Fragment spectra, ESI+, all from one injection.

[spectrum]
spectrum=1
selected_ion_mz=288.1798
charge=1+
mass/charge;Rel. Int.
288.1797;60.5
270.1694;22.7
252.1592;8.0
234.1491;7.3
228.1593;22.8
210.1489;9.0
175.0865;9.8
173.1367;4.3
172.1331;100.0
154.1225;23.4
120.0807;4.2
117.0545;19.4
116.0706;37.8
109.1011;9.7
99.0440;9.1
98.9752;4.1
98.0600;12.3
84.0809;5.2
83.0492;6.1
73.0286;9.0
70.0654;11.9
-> The ion is C14H26NO5+. It comes off at 3.0 min.
Peaks: 70.0654 C4H8N+; 73.0286 C3H5O2+; 83.0492 C5H7O+; 84.0809 C5H10N+; 98.0600 C5H8NO+; 99.0440 C5H7O2+; 109.1011 C8H13+; 116.0706 C5H10NO2+; 117.0545 C5H9O3+; 120.0807 C8H10N+; 154.1225 C9H16NO+; 172.1331 C9H18NO2+; 210.1489 C12H20NO2+; 228.1593 C12H22NO3+; 234.1491 C14H20NO2+; 252.1592 C14H22NO3+; 270.1694 C14H24NO4+; 288.1797 C14H26NO5+ (precursor)

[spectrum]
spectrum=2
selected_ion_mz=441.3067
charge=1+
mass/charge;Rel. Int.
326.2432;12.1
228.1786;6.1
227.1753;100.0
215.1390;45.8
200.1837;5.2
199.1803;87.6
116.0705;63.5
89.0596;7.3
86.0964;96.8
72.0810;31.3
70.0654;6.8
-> Ion C22H41N4O5+, likely [M+H]+ of C22H40N4O5; structure open. It comes off at 3.1 min.
Peaks: 70.0654 C4H8N+; 72.0810 C4H10N+; 86.0964 C5H12N+; 116.0705 C5H10NO2+; 199.1803 C11H23N2O+; 215.1390 C10H19N2O3+; 227.1753 C12H23N2O2+; 326.2432 C17H32N3O3+

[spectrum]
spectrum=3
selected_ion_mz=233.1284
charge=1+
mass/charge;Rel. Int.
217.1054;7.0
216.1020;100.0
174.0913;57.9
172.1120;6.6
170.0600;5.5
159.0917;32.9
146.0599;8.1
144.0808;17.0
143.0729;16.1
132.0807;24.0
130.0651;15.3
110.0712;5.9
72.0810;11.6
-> Tryptophan ethyl ester, C13H16N2O2, [M+H]+, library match (level 2). SMILES CCOC(=O)C(N)Cc1c[nH]c2ccccc12. It comes off at 3.1 min.
Peaks: 130.0651 C9H8N+ indolylmethyl (quinolinium); 132.0807 C9H10N+ from *Cc1c[nH]c2ccccc12; 143.0729 C10H9N+•; 144.0808 C10H10N+; 146.0599 C9H8NO+; 159.0917 C10H11N2+ tryptophan immonium; 170.0600 C11H8NO+; 172.1120 C12H14N+; 174.0913 C11H12NO+; 216.1020 C13H14NO2+

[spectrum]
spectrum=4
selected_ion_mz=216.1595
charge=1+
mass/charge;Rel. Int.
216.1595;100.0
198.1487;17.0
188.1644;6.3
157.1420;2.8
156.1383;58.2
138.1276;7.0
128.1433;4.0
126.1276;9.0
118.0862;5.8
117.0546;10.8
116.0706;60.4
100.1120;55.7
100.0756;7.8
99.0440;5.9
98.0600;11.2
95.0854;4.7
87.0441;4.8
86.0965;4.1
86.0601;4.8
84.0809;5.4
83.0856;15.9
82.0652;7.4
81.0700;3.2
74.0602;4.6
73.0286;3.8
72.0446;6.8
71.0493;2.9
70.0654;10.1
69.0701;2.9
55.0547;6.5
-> The ion is C11H22NO3+. It comes off at 3.1 min.
Peaks: 55.0547 C4H7+; 69.0701 C5H9+; 70.0654 C4H8N+; 71.0493 C4H7O+; 72.0446 C3H6NO+; 73.0286 C3H5O2+; 74.0602 C3H8NO+; 81.0700 C6H9+; 82.0652 C5H8N+; 83.0856 C6H11+; 84.0809 C5H10N+; 86.0601 C4H8NO+; 86.0965 C5H12N+; 87.0441 C4H7O2+; 95.0854 C7H11+; 98.0600 C5H8NO+; 99.0440 C5H7O2+; 100.0756 C5H10NO+; 100.1120 C6H14N+; 116.0706 C5H10NO2+; 117.0546 C5H9O3+; 118.0862 C5H12NO2+; 126.1276 C8H16N+; 128.1433 C8H18N+; 138.1276 C9H16N+; 156.1383 C9H18NO+; 188.1644 C10H22NO2+; 198.1487 C11H20NO2+; 216.1595 C11H22NO3+ (precursor)

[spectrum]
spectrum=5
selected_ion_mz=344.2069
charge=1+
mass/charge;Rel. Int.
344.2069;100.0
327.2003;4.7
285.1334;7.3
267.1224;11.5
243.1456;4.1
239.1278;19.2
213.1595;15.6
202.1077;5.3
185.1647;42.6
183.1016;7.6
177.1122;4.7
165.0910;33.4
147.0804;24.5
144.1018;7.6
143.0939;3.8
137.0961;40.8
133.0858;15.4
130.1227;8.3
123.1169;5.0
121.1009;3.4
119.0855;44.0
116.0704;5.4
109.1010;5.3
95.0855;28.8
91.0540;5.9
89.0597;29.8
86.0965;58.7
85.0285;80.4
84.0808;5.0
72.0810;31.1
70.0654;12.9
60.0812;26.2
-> CAR 10:2;O2, C17H29NO6, [M+H]+; acylcarnitine by its class-specific fragments. Only the carbons, unsaturation and extra oxygens of the chain are known. It comes off at 3.0 min.
Peaks: 60.0812 C3H10N+; 70.0654 C4H8N+; 72.0810 C4H10N+; 84.0808 C5H10N+; 85.0285 C4H5O2+; 86.0965 C5H12N+; 89.0597 C4H9O2+; 91.0540 C7H7+; 95.0855 C7H11+; 109.1010 C8H13+; 116.0704 C5H10NO2+; 119.0855 C9H11+; 121.1009 C9H13+; 123.1169 C9H15+; 130.1227 C7H16NO+; 137.0961 C9H13O+; 144.1018 C7H14NO2+; 147.0804 C10H11O+; 165.0910 C10H13O2+; 177.1122 C8H17O4+; 183.1016 C10H15O3+; 202.1077 C9H16NO4+; 239.1278 C13H19O4+; 267.1224 C14H19O5+; 285.1334 C14H21O6+; 344.2069 C17H30NO6+ (precursor)

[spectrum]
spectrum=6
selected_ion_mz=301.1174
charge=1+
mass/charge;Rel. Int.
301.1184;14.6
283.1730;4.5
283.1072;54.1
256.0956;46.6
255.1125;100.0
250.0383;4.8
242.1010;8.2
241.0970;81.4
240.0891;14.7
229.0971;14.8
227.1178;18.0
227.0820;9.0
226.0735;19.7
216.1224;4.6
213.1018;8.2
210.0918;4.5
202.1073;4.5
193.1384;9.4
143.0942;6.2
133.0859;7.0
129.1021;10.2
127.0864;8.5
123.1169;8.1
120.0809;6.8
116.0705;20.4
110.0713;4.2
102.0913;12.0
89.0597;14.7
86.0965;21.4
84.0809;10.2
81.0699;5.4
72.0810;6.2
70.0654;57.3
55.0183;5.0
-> Ion C16H17N2O4+, likely [M+H]+ of C16H16N2O4; structure open. It comes off at 3.1 min.
Peaks: 55.0183 C3H3O+; 70.0654 C4H8N+; 72.0810 C4H10N+; 81.0699 C6H9+; 84.0809 C5H10N+; 116.0705 C5H10NO2+; 120.0809 C8H10N+; 127.0864 C6H11N2O+; 210.0918 C14H12NO+; 213.1018 C13H13N2O+; 226.0735 C13H10N2O2+•; 227.0820 C13H11N2O2+; 227.1178 C14H15N2O+; 229.0971 C13H13N2O2+; 240.0891 C14H12N2O2+•; 241.0970 C14H13N2O2+; 255.1125 C15H15N2O2+; 256.0956 C15H14NO3+; 283.1072 C16H15N2O3+; 301.1184 C16H17N2O4+ (precursor)

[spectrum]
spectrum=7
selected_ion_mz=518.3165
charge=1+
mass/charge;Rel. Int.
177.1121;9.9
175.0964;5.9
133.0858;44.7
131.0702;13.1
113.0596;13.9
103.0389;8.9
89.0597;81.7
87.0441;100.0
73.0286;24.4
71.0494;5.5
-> Ion C22H48NO12+, likely [M+NH4]+ of C22H44O12; structure open. It comes off at 3.1 min.
Candidates, with the chance of each: 0.10 COC(=O)CCOCCOCCOCCOCCOCCOCCOCCOCCOCCO as [M+NH4]+; 0.07 OCCOCCOCCOCCOCCOC=COCCOCCOCCOCCOCCO as [M+NH4]+ (in silico); 0.03 NOCCOCCOCCOCCOCCOCCOCCOCCOCCOCCOCCO as [M+H]+; 0.80 not listed
Peaks: 71.0494 C4H7O+; 73.0286 C3H5O2+; 87.0441 C4H7O2+; 89.0597 C4H9O2+; 103.0389 C4H7O3+; 113.0596 C6H9O2+; 131.0702 C6H11O3+; 175.0964 C8H15O4+; 177.1121 C8H17O4+

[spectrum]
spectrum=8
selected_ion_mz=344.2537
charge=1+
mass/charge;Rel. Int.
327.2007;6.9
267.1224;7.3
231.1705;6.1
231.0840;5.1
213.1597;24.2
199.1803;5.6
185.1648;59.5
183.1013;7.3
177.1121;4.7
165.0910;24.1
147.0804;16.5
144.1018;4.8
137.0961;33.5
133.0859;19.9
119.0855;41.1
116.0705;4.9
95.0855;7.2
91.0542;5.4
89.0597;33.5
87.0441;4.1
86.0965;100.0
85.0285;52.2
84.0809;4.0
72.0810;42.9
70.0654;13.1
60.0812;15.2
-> Ion C17H34N3O4+, likely [M+H]+ of C17H33N3O4; structure open. It comes off at 3.0 min.
Peaks: 60.0812 C3H10N+; 70.0654 C4H8N+; 72.0810 C4H10N+; 84.0809 C5H10N+; 85.0285 C4H5O2+; 86.0965 C5H12N+; 87.0441 C4H7O2+; 91.0542 C7H7+; 95.0855 C7H11+; 116.0705 C5H10NO2+; 119.0855 C9H11+; 137.0961 C9H13O+; 144.1018 C7H14NO2+; 147.0804 C10H11O+; 165.0910 C10H13O2+; 183.1013 C10H15O3+; 185.1648 C10H21N2O+; 199.1803 C11H23N2O+; 213.1597 C11H21N2O2+; 231.1705 C11H23N2O3+

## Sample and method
Species: Homo sapiens
MS platform: Q Exactive
Study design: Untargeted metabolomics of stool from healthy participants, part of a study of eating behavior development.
Sample metadata: extract: ethanol-water (9:1); clinical group: healthy; material: stool; method: C18 RP-UHPLC, Q Exactive, positive mode
Data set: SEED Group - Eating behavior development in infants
Keywords: Metabolomics
